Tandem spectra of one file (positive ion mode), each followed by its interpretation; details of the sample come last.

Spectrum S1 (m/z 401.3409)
81.0701 (22, C6H9+), 95.0857 (17, C7H11+), 109.1012 (26, C8H13+), 121.1010 (17, C9H13+), 135.1167 (22, C10H15+), 383.3303 (27, C27H43O+ loss of H2O), 401.3406 (100, C27H45O2+ (precursor))
Assignment: Composition C27H45O2+; not identified further. Confidence 1.00. Collision energy 28.

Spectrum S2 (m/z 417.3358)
81.0701 (22, C6H9+), 95.0857 (16, C7H11+), 109.1012 (21, C8H13+), 145.1009 (15, C11H13+), 215.1791 (26, C16H23+), 251.1784 (17), 255.2097 (16, C19H27+), 273.2205 (15, C19H29O+), 381.3142 (46, C27H41O+ loss of 2 H2O), 399.3250 (30, C27H43O2+ loss of H2O), 417.3376 (100, C27H45O3+ (precursor))
Assignment: Composition C27H45O3+; not identified further. Confidence 1.00. Collision energy 28.

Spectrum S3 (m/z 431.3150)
253.1944 (52, C19H25+), 271.2049 (100, C19H27O+), 413.3044 (50, C27H41O3+ loss of H2O), 431.3146 (66, C27H43O4+ (precursor))
Assignment: Likely formula C27H42O4 ([M+H]+, ion C27H43O4+). Likely class: Steroids and steroid derivatives. Confidence 0.97. Collision energy 28.
Chance of each structure for C27H42O4 [M+H]+: Nuatigenin, CC1C2C(CC3C4CC=C5CC(O)CCC5(C)C4CCC32C)OC12CCC(C)(CO)O2 0.07; Isonarthogenin, CC1C2C(CC3C4CC=C5CC(O)CCC5(C)C4CCC32C)OC12CCC(CO)CO2 0.07; CC1C2C(CC3C4CCC5CC(O)CCC5(C)C4C=CC32C)OC12CCC(C)(O)CO2 0.07; CC1COC2(OC3CC4C5CC=C6CC(O)CCC6(C)C5CCC4(C)C3C2C)C(O)C1 0.05; CC1C2C(CC3C4CC=C5CC(O)CCC5(C)C4CCC32C)OC12CC(C)(CO)CO2 0.04; other 0.70

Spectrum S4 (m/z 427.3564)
95.0855 (46, C7H11+), 109.1012 (37, C8H13+), 121.1008 (43, C9H13+), 201.1638 (38, C15H21+), 409.3486 (35), 427.3576 (100, C29H47O2+ (precursor))
Assignment: Composition C29H47O2+; not identified further. Confidence 0.99. Collision energy 28.

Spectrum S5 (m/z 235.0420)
75.0263 (4), 79.0545 (4, C6H7+), 85.0108 (100, C4H5S+), 86.0142 (4), 93.0367 (9), 94.0356 (4), 95.0335 (3), 105.0335 (34, C7H5O+), 113.0055 (39, C5H5OS+), 123.0439 (8, C7H7O2+), 235.0418 (86, C12H11O3S+ (precursor))
Assignment: Likely formula C12H10O3S ([M+H]+, ion C12H11O3S+). Confidence 0.71. Collision energy 28.

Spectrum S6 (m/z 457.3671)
81.0700 (19, C6H9+), 95.0855 (45, C7H11+), 109.1012 (41, C8H13+), 123.1168 (38, C9H15+), 135.1161 (19, C10H15+), 137.1323 (42, C10H17+), 179.1791 (19, C13H23+), 189.1633 (27, C14H21+), 191.1789 (33, C14H23+), 203.1792 (36, C15H23+), 215.1790 (21, C16H23+), 261.1843 (31, C17H25O2+), 439.3577 (27, C30H47O2+ loss of H2O), 457.3673 (100, C30H49O3+ (precursor))
Assignment: Composition C30H49O3+; not identified further. Confidence 1.00. Collision energy 28.

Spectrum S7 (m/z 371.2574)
81.0700 (5, C6H9+), 93.0700 (4), 95.0855 (5, C7H11+), 105.0699 (6, C8H9+), 107.0855 (7, C8H11+), 109.1012 (5, C8H13+), 119.0854 (7, C9H11+), 121.1011 (5, C9H13+), 133.1010 (8, C10H13+), 145.1009 (31, C11H13+), 146.1040 (4), 147.1166 (84, C11H15+), 148.1200 (9), 157.1008 (4), 159.1165 (9, C12H15+), 161.1323 (12, C12H17+), 165.1271 (10, C11H17O+), 173.1324 (4), 175.1477 (3), 185.1319 (4), 197.1320 (8, C15H17+), 199.1477 (14, C15H19+), 201.1633 (4), 211.1477 (9, C16H19+), 213.1631 (10, C16H21+), 229.1580 (4), 243.1368 (5, C16H19O2+), 307.2413 (17, C23H31+ loss of CH2O2 + H2O), 308.2437 (4), 325.2516 (100, C23H33O+ loss of CH2O2), 326.2552 (24), 335.2356 (13), 353.2466 (27, C24H33O2+ loss of H2O), 354.2499 (6), 355.2619 (12), 371.2571 (97, C24H35O3+ (precursor))
Assignment: Composition C24H35O3+; not identified further. Likely class: Steroids and steroid derivatives. Confidence 1.00. Collision energy 28.

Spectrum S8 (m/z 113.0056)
72.9374 (10), 85.0108 (100, C4H5S+ loss of CO), 86.0602 (8), 90.9477 (6), 113.0055 (55, C5H5OS+ (precursor))
Assignment: Composition C5H5OS+; not identified further. Possibly formed in the source. Confidence 0.97. Collision energy 28.

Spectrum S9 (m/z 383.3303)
81.0701 (16, C6H9+), 95.0856 (14, C7H11+), 107.0855 (9, C8H11+), 109.1012 (17, C8H13+), 119.0856 (7, C9H11+), 121.1010 (9, C9H13+), 133.1011 (7, C10H13+), 135.1168 (12, C10H15+), 147.1166 (12, C11H15+), 149.1323 (8, C11H17+), 161.1323 (10, C12H17+), 175.1476 (8, C13H19+), 201.1635 (7, C15H21+), 215.1780 (7), 255.2099 (7, C19H27+), 273.2213 (6, C19H29O+), 365.3190 (27, C27H41+ loss of H2O), 366.3228 (8), 383.3298 (100, C27H43O+ (precursor))
Assignment: Composition C27H43O+; not identified further. Confidence 1.00. Collision energy 28.

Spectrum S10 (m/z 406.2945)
114.0913 (11), 145.1008 (13, C11H13+), 147.1166 (25, C11H15+), 325.2517 (73, C23H33O+ loss of CH7NO3), 326.2547 (20), 335.2355 (13), 353.2462 (27), 371.2569 (100, C24H35O3+ loss of H2O + NH3), 372.2608 (25), 389.2675 (54, C24H37O4+ loss of NH3), 390.2696 (12)
Assignment: Composition C24H40NO4+; not identified further. Likely class: Steroids and steroid derivatives. Confidence 1.00. Collision energy 28.

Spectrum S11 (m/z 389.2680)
145.1009 (15, C11H13+), 147.1166 (40, C11H15+), 161.1327 (7, C12H17+), 213.1635 (7, C16H21+), 307.2406 (10), 325.2516 (58, C23H33O+ loss of CH2O2 + H2O), 326.2548 (12), 335.2353 (10), 353.2466 (21, C24H33O2+ loss of 2 H2O), 371.2570 (100, C24H35O3+ loss of H2O), 372.2607 (24), 389.2677 (11, C24H37O4+ (precursor))
Assignment: Composition C24H37O4+; not identified further. Likely class: Steroids and steroid derivatives. Confidence 1.00. Possibly an in-source product of S10. Collision energy 28.

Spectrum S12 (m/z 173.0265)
85.0108 (100, C4H5S+ loss of C3H4O3), 86.0142 (4), 113.0055 (27, C5H5OS+ loss of C2H4O2), 173.0263 (38, C7H9O3S+ (precursor))
Assignment: Likely formula C7H8O3S ([M+H]+, ion C7H9O3S+). Confidence 0.95. Collision energy 28.

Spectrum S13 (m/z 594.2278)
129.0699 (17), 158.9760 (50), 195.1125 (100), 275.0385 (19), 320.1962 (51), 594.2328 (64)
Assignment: Unassigned. Collision energy 28.

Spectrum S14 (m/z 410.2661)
238.2523 (100, C16H32N+), 256.2626 (35, C16H34NO+), 392.2557 (16, C19H39NO5P+ loss of H2O), 410.2650 (79, C19H41NO6P+ (precursor))
Assignment: Composition C19H41NO6P+; not identified further. Likely class: Glycerophospholipids. Confidence 0.99. Collision energy 28.

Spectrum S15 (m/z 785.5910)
81.0701 (4), 95.0856 (3), 107.0855 (3), 109.1011 (3), 121.1010 (3), 135.1166 (5, C10H15+), 147.1166 (4), 149.1323 (4, C11H17+), 161.1323 (5, C12H17+), 163.1479 (3), 175.1478 (4), 181.1221 (2), 189.1634 (3), 195.1376 (5, C12H19O2+), 201.1633 (3), 215.1789 (7, C16H23+), 221.1531 (5, C14H21O2+), 229.1943 (3), 243.2103 (4), 247.1687 (5, C16H23O2+), 261.1844 (3), 275.1997 (3), 321.2570 (4, C24H33+), 339.2674 (10, C24H35O+), 357.2779 (100, C24H37O2+), 358.2812 (22), 375.2885 (10, C24H39O3+), 376.2917 (2)
Assignment: Composition C48H81O8+; not identified further. Likely class: Steroids and steroid derivatives. Confidence 1.00. Collision energy 28.
Chance of each structure for C24H40O4 [2M+H]+: Deoxycholic acid, CC(CCC(=O)O)C1CCC2C3CCC4CC(O)CCC4(C)C3CC(O)C12C 0.30; ChenoDeoxyCholic acid, CC(CCC(=O)O)C1CCC2C3C(O)CC4CC(O)CCC4(C)C3CCC12C 0.13; Hyodeoxycholic acid, CC(CCC(=O)O)C1CCC2C3CC(O)C4CC(O)CCC4(C)C3CCC12C 0.05; CC(CCC(=O)O)C1CCC2C3CCC4CC(O)CCC4(C)C3C(O)CC12C 0.04; 1beta,3alpha-Dihydroxy-5beta-cholan-24-oic Acid, CC(CCC(=O)O)C1CCC2C3CCC4CC(O)CC(O)C4(C)C3CCC12C 0.03; other 0.45

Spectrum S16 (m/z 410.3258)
81.0700 (9, C6H9+), 95.0856 (9, C7H11+), 135.1164 (8, C10H15+), 215.1785 (9, C16H23+), 339.2672 (9, C24H35O+ loss of H9NO3), 357.2778 (100, C24H37O2+ loss of 2 H2O + NH3), 358.2811 (26), 375.2878 (9)
Assignment: Level 3: C24H40O4 | [M+NH4]+ | Deoxycholic acid or isomer | CC(CCC(=O)O)C1CCC2C3CCC4CC(O)CCC4(C)C3CC(O)C12C The isomer ChenoDeoxyCholic acid (CC(CCC(=O)O)C1CCC2C3C(O)CC4CC(O)CCC4(C)C3CCC12C) fits about as well. Collision energy 28.

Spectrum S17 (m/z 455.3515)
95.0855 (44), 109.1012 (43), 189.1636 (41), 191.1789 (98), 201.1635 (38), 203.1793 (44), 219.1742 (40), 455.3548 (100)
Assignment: Unassigned. Collision energy 28.

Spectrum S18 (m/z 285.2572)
81.0700 (16, C6H9+), 95.0855 (22, C7H11+), 109.1012 (18, C8H13+), 121.1010 (13, C9H13+), 123.1168 (15, C9H15+), 135.1166 (20, C10H15+), 149.1321 (18, C11H17+), 161.1323 (13, C12H17+), 175.1479 (16, C13H19+), 189.1633 (22, C14H21+ loss of C7H12), 203.1792 (17, C15H23+ loss of C6H10), 285.2569 (100, C21H33+ (precursor))
Assignment: Composition C21H33+; not identified further. Likely class: Steroids and steroid derivatives. Confidence 1.00. Collision energy 28.
